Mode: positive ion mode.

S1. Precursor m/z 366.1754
top (over 70%) at m/z 85.029 [C4H5O2+] / 105.019 [C3H5O4+] / 127.039 [C6H7O3+].
high (30 to 70%) at m/z 87.008 [C3H3O3+] / 97.029 [C5H5O2+] / 109.029 [C6H5O2+] / 145.049 [C6H9O4+].
mid (10 to 30%) at m/z 81.034 [C5H5O+] / 99.044 [C5H7O2+] / 159.029 [C6H7O5+] / 231.050 / 295.117 [C15H19O6+ (loss of H9NO3)].
low (up to 10%) at m/z 81.071 / 83.050 / 95.086 / 105.071 / 108.045 / 111.081 / 115.040 / 117.020 / 123.117 / 126.056 / 129.019 [C5H5O4+] / 139.075 / 147.029 / 151.076 [C9H11O2+] / 151.113 / 169.123 / 189.040 / 209.117 [C12H17O3+] / 213.040 / 249.061 / 269.140 / 313.130 / 325.126 / 325.161.
-> C15H28NO9+; most likely C15H24O9 as [M+NH4]+. No structure assigned. Confidence 0.99. Observed at 3.6 min.
Structure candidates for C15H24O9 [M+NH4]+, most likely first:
- 43% CCC=CCCOC1OC(COC(=O)CC(=O)O)C(O)C(O)C1O
- 57% not listed

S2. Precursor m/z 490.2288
top (over 70%) at m/z 123.081 [C8H11O+].
mid (10 to 30%) at m/z 85.029 [C4H5O2+] / 127.039 [C6H7O3+] / 151.112 [C10H15O+] / 207.138 [C13H19O2+] / 225.148 [C13H21O3+].
low (up to 10%) at m/z 81.034 / 85.065 / 87.008 [C3H3O3+] / 95.086 [C7H11+] / 97.029 [C5H5O2+] / 99.045 / 99.081 / 105.019 [C3H5O4+] / 107.086 / 109.029 [C6H5O2+] / 109.065 / 111.044 / 119.086 [C9H11+] / 121.065 / 121.101 [C9H13+] / 125.096 / 127.076 / 133.101 / 135.117 / 145.049 [C6H9O4+] / 147.117 / 149.096 [C10H13O+] / 159.029 / 161.133 / 163.112 / 167.107 / 181.122 [C11H17O2+] / 189.128 / 231.050 / 314.166.
-> C22H36NO11+; most likely C22H32O11 as [M+NH4]+. No structure assigned. Confidence 0.97. Observed at 3.6 min.

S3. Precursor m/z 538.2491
top (over 70%) at m/z 121.101 [C9H13+].
mid (10 to 30%) at m/z 93.070 [C7H9+] / 107.086 [C8H11+].
low (up to 10%) at m/z 79.055 [C6H7+] / 91.055 / 101.060 / 105.070 / 109.101 / 129.055 / 131.085 / 139.112 / 147.065 / 149.096 [C10H13O+] / 167.107 [C10H15O2+].
-> C23H40NO13+; most likely C23H36O13 as [M+NH4]+. No structure assigned. Confidence 0.94. Observed at 3.6 min.

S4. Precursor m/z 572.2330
top (over 70%) at m/z 147.044 [C9H7O2+].
high (30 to 70%) at m/z 137.060 [C8H9O2+] / 179.070 [C10H11O3+] / 203.070 [C12H11O3+] / 309.112 [C19H17O4+] / 339.122.
mid (10 to 30%) at m/z 175.075 [C11H11O2+] / 211.096 [C11H15O4+] / 277.086 [C18H13O3+] / 311.127 [C19H19O4+] / 321.111 / 357.132.
low (up to 10%) at m/z 85.029 [C4H5O2+] / 97.029 / 119.049 [C8H7O+] / 140.068 / 149.060 / 163.075 [C10H11O2+] / 165.054 [C9H9O3+] / 167.071 / 177.055 [C10H9O3+] / 187.076 / 191.070 [C11H11O3+] / 193.087 / 197.081 / 205.087 [C12H13O3+] / 221.081 [C12H13O4+] / 247.073 / 249.093 / 251.090 / 265.085 / 271.096 [C16H15O4+] / 279.101 [C18H15O3+] / 289.085 / 297.111 [C18H17O4+] / 307.096 [C19H15O4+].
-> C26H38NO13+; most likely C26H34O13 as [M+NH4]+. No structure assigned. Likely class: Lignan glycosides. Confidence 0.98. Observed at 3.1 min.

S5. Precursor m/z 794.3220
top (over 70%) at m/z 163.075 [C10H11O2+] / 191.070 [C11H11O3+].
high (30 to 70%) at m/z 131.049 [C9H7O+] / 137.060 [C8H9O2+] / 167.070 [C9H11O3+] / 181.049 [C9H9O4+] / 205.086 [C12H13O3+].
mid (10 to 30%) at m/z 81.034 [C5H5O+] / 85.029 [C4H5O2+] / 103.055 [C8H7+] / 151.075 [C9H11O2+] / 173.060 [C11H9O2+] / 179.070 [C10H11O3+] / 193.086 [C11H13O3+] / 217.086 [C13H13O3+] / 233.081 [C13H13O4+] / 235.096 [C13H15O4+] / 263.091 [C14H15O5+].
low (up to 10%) at m/z 113.060 [C6H9O2+] / 145.065 [C10H9O+] / 147.044 [C9H7O2+] / 149.059 [C9H9O2+] / 159.081 [C11H11O+] / 161.060 [C10H9O2+] / 175.075 [C11H11O2+] / 177.055 [C10H9O3+] / 187.075 [C12H11O2+] / 190.063 / 195.066 [C10H11O4+] / 203.070 [C12H11O3+] / 209.080 [C11H13O4+] / 219.101 [C13H15O3+] / 265.107 [C14H17O5+] / 267.102 [C17H15O3+] / 357.133 [C20H21O6+] / 385.127.
-> C38H52NO17+; most likely C38H48O17 as [M+NH4]+. No structure assigned. Confidence 0.99. Observed at 3.7 min.

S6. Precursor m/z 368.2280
top (over 70%) at m/z 153.127 [C10H17O+].
high (30 to 70%) at m/z 135.117 [C10H15+].
mid (10 to 30%) at m/z 81.070 [C6H9+] / 85.065 [C5H9O+] / 93.070 [C7H9+] / 107.086 [C8H11+].
low (up to 10%) at m/z 79.055 [C6H7+] / 85.029 [C4H5O2+] / 95.086 [C7H11+] / 97.029 [C5H5O2+] / 97.065 [C6H9O+] / 109.102 [C8H13+] / 127.039 [C6H7O3+] / 171.102 / 171.137 [C10H19O2+] / 213.126 / 251.023 / 269.031.
-> Level 3: related to the [M+NH4]+ ion of 2-(hydroxymethyl)-6-(6-hydroxy-6-methyl-3-propan-2-ylcyclohex-3-en-1-yl)oxyoxane-3,4,5-triol, CC(C)C1=CCC(C)(O)C(OC2OC(CO)C(O)C(O)C2O)C1, with +H2O (+18.0106 Da). That gives C16H34NO8+. The link is tentative. Observed at 2.8 min.

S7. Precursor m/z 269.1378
top (over 70%) at m/z 269.135 [precursor].
high (30 to 70%) at m/z 145.101 [C11H13+] / 163.112 [C11H15O+] / 173.096 [C12H13O+ (loss of C2H8O4)] / 187.112 [C13H15O+ (loss of CH6O4)].
mid (10 to 30%) at m/z 81.070 [C6H9+] / 83.050 [C5H7O+] / 93.070 [C7H9+] / 95.086 [C7H11+] / 105.070 [C8H9+] / 107.086 [C8H11+] / 121.065 [C8H9O+] / 125.060 [C7H9O2+] / 159.117 [C12H15+] / 191.107 [C12H15O2+ (loss of C2H6O3)] / 197.096 [C14H13O+ (loss of H8O4)] / 205.122 [C13H17O2+ (loss of CH2O2 + H2O)] / 215.107 [C14H15O2+ (loss of 3 H2O)] / 228.063 / 233.117 [C14H17O3+ (loss of 2 H2O)] / 251.126.
low (up to 10%) at m/z 79.055 [C6H7+] / 95.049 [C6H7O+] / 97.065 [C6H9O+] / 99.044 [C5H7O2+] / 109.065 [C7H9O+] / 111.081 [C7H11O+] / 119.086 [C9H11+] / 121.101 [C9H13+] / 131.085 [C10H11+] / 133.065 [C9H9O+] / 135.080 [C9H11O+] / 135.117 / 139.076 / 181.122 / 209.117.
-> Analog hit: Verrucarol | CC1=CC2OC3CC(O)C(C)(C2(CO)CC1)C31CO1 | [M+H]+ | delta +1.9793 | +O -CH2. That gives C14H20O5 ([M+H]+). The scaffold is a hypothesis. Observed at 3.6 min.

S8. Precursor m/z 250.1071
top (over 70%) at m/z 236.092 [C12H14NO4+ (loss of CH2)].
mid (10 to 30%) at m/z 218.081 [C12H12NO3+ (loss of CH4O)] / 250.107 [precursor].
low (up to 10%) at m/z 144.081 / 146.060 / 172.075 / 174.055 / 192.065 [C10H10NO3+ (loss of C3H6O)] / 200.041 / 200.070 / 208.944 / 232.066.
-> Ion formula C13H16NO4+; adduct and structure open. Confidence 0.97. Observed at 3.6 min.
Structure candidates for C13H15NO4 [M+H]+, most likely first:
- 26% COC(=O)c1cc2c([nH]c1=O)CC(C)(C)CC2=O
- 74% not listed

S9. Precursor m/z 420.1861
top (over 70%) at m/z 155.107 [C9H15O2+].
high (30 to 70%) at m/z 109.102 [C8H13+] / 137.096 [C9H13O+].
mid (10 to 30%) at m/z 85.029 [C4H5O2+] / 97.029 [C5H5O2+] / 105.018 [C3H5O4+] / 127.039 [C6H7O3+].
low (up to 10%) at m/z 81.034 / 83.050 / 87.008 / 93.071 / 99.044 / 105.070 / 109.029 [C6H5O2+] / 128.844 / 145.050 [C6H9O4+] / 159.029 [C6H7O5+] / 181.050 / 299.093.
-> C18H30NO10+; most likely C18H26O10 as [M+NH4]+. No structure assigned. Confidence 0.99. Observed at 3.5 min.

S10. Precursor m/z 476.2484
top (over 70%) at m/z 175.148 [C13H19+].
high (30 to 70%) at m/z 119.086 [C9H11+].
mid (10 to 30%) at m/z 133.101 [C10H13+].
low (up to 10%) at m/z 81.034 / 81.070 / 83.086 / 85.029 / 87.008 / 91.055 / 93.070 / 95.086 [C7H11+] / 97.029 / 105.019 [C3H5O4+] / 105.070 [C8H9+] / 107.086 [C8H11+] / 109.029 / 109.101 / 121.101 / 123.117 / 127.039 [C6H7O3+] / 135.117 / 145.050 / 147.117 / 173.133 / 191.143 / 193.158 / 231.050.
-> C22H38NO10+; most likely C22H34O10 as [M+NH4]+. No structure assigned. Confidence 0.99. Observed at 3.8 min.

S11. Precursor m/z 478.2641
top (over 70%) at m/z 177.164 [C13H21+].
high (30 to 70%) at m/z 121.101 [C9H13+].
mid (10 to 30%) at m/z 95.086 [C7H11+] / 107.086 [C8H11+] / 195.174 [C13H23O+] / 213.185 [C13H25O2+].
low (up to 10%) at m/z 81.034 / 81.070 [C6H9+] / 83.086 / 85.029 [C4H5O2+] / 85.065 / 87.008 [C3H3O3+] / 93.070 / 97.029 [C5H5O2+] / 97.102 / 99.045 / 99.081 [C6H11O+] / 105.019 [C3H5O4+] / 105.070 / 109.029 / 109.101 [C8H13+] / 111.081 / 119.086 / 125.097 / 127.039 [C6H7O3+] / 133.101 / 135.117 [C10H15+] / 137.133 / 145.049 / 149.132 / 159.029 / 163.039 / 164.042 / 175.148 [C13H19+] / 176.152 / 231.050.
-> C22H40NO10+; most likely C22H36O10 as [M+NH4]+. No structure assigned. Confidence 0.97. Observed at 3.6 min.

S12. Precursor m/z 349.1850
top (over 70%) at m/z 81.070 [C6H9+] / 93.070 [C7H9+].
high (30 to 70%) at m/z 91.055 [C7H7+] / 105.070 [C8H9+] / 123.117 [C9H15+] / 133.101 [C10H13+].
mid (10 to 30%) at m/z 79.055 [C6H7+] / 95.050 [C6H7O+] / 95.086 [C7H11+] / 107.086 [C8H11+] / 109.101 [C8H13+] / 151.112 [C10H15O+].
low (up to 10%) at m/z 83.050 [C5H7O+] / 85.029 [C4H5O2+] / 85.066 / 97.029 / 97.066 / 100.086 / 109.029 / 109.066 [C7H9O+] / 111.081 / 121.102 [C9H13+] / 123.081 [C8H11O+] / 125.958 / 127.039 / 131.086 / 135.118 / 139.112 / 145.050 / 169.123 / 200.065.
-> C16H29O8+; most likely C16H28O8 as [M+H]+. No structure assigned. Confidence 0.95. Observed at 2.7 min.

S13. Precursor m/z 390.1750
top (over 70%) at m/z 161.060 [C10H9O2+].
high (30 to 70%) at m/z 193.086 [C11H13O3+].
mid (10 to 30%) at m/z 105.070 [C8H9+] / 133.065 [C9H9O+] / 211.096 [C11H15O4+].
low (up to 10%) at m/z 85.029 [C4H5O2+] / 91.055 [C7H7+] / 97.029 [C5H5O2+] / 115.055 [C9H7+] / 119.049 [C8H7O+] / 127.039 [C6H7O3+] / 145.049 [C6H9O4+] / 149.060 [C9H9O2+] / 151.075 [C9H11O2+] / 168.078 / 179.070 [C10H11O3+] / 180.086 / 196.073.
-> C17H24O9, seen as [M+NH4]+. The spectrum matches Syringin, c1(OC)cc(C=CCO)cc(OC)c1OC1OC(CO)C(O)C(O)C1O (MSI level 2). No standard was run, so an isomer is possible. Observed at 2.8 min.

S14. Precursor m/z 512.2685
top (over 70%) at m/z 85.029 [C4H5O2+] / 93.070 [C7H9+] / 107.086 [C8H11+] / 135.117 [C10H15+].
high (30 to 70%) at m/z 127.039 [C6H7O3+] / 145.050 [C6H9O4+].
mid (10 to 30%) at m/z 81.070 [C6H9+] / 95.086 [C7H11+] / 97.029 [C5H5O2+] / 153.127 [C10H17O+] / 163.060 [C6H11O5+].
low (up to 10%) at m/z 79.055 [C6H7+] / 81.034 [C5H5O+] / 83.049 / 91.039 [C3H7O3+] / 91.055 [C7H7+] / 95.050 [C6H7O+] / 97.065 [C6H9O+] / 99.044 / 105.070 [C8H9+] / 109.029 [C6H5O2+] / 109.101 [C8H13+] / 119.085 [C9H11+] / 121.101 [C9H13+] / 163.075 / 195.065 [C10H11O4+] / 274.108 [C15H16NO4+] / 480.166 / 494.248.
-> C22H42NO12+; most likely C22H38O12 as [M+NH4]+. No structure assigned. Likely class: Prenol lipids. Confidence 0.98. Observed at 3.1 min.

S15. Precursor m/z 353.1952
top (over 70%) at m/z 195.065 [C10H11O4+].
mid (10 to 30%) at m/z 133.065 [C9H9O+] / 177.054 [C10H9O3+] / 191.070 [C11H11O3+].
low (up to 10%) at m/z 79.055 / 81.034 / 85.029 / 97.029 / 99.044 / 103.055 / 105.070 [C8H9+] / 127.039 / 131.049 / 149.060 [C9H9O2+] / 159.044 [C10H7O2+] / 209.081 [C11H13O4+] / 253.107 / 321.096 / 339.107.
-> Ion formula C19H29O6+; adduct and structure open. Confidence 0.91. Observed at 2.8 min.

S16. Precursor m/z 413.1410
top (over 70%) at m/z 136.062 [C5H6N5+] / 162.041 [C6H4N5O+] / 281.099 [C10H13N6O4+].
mid (10 to 30%) at m/z 120.066 [C4H10NO3+].
low (up to 10%) at m/z 81.070 / 85.029 [C4H5O2+] / 95.086 / 97.029 / 102.055 [C4H8NO2+] / 105.070 / 107.086 / 119.086 / 126.140 / 131.085 / 137.046 / 145.101 / 155.085 / 159.117 / 182.997 / 187.148 / 197.133 / 201.007 / 205.160 / 215.142 / 233.154 / 251.164 / 268.103 / 327.035 / 413.141 [precursor].
-> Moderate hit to N6-Threonylcarbamoyladenosine, CC(O)C(NC(=O)Nc1ncnc2c1ncn2C1OC(CO)C(O)C1O)C(=O)O; C15H20N6O8 as [M+H]+. The formula is firmer than the structure. Observed at 2.7 min.

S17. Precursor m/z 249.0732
top (over 70%) at m/z 231.063 [C11H12NaO4+ (loss of H2O)].
high (30 to 70%) at m/z 199.036.
mid (10 to 30%) at m/z 213.052 / 213.127 / 249.073 [precursor].
low (up to 10%) at m/z 143.085 / 157.101 / 170.109 / 171.116 / 185.133 / 198.104 / 201.127 / 203.068 [C10H12NaO3+ (loss of CH2O2)] / 231.137.
-> Ion formula C11H14NaO5+; adduct and structure open. Possibly formed in the source. Confidence 0.94. Observed at 3.3 min.

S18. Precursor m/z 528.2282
top (over 70%) at m/z 105.019 [C3H5O4+] / 127.039 [C6H7O3+].
high (30 to 70%) at m/z 85.029 [C4H5O2+] / 87.008 [C3H3O3+] / 97.029 [C5H5O2+] / 109.029 [C6H5O2+] / 145.049 [C6H9O4+] / 231.050 [C9H11O7+].
mid (10 to 30%) at m/z 81.034 [C5H5O+] / 99.045 [C5H7O2+] / 140.068.
low (up to 10%) at m/z 81.071 [C6H9+] / 83.086 / 95.086 [C7H11+] / 95.108 / 110.954 / 123.117 / 129.019 / 159.029 [C6H7O5+] / 169.122 / 181.050 [C9H9O4+] / 191.072 / 192.076 / 195.065 / 213.040 [C9H9O6+] / 249.059 / 253.071 / 263.129 [C15H19O4+] / 519.861.
-> C21H38NO14+; most likely C21H34O14 as [M+NH4]+. No structure assigned. Confidence 0.98. Observed at 3.3 min.

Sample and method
Species: Stachytarpheta cayennensis
Acquired on: Q Exactive
Extract: methanol-water (4:1)
Latitude and longitude as deposited: 21.63 N, 158.04 W
Method: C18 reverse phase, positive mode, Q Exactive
Material: plant
Project: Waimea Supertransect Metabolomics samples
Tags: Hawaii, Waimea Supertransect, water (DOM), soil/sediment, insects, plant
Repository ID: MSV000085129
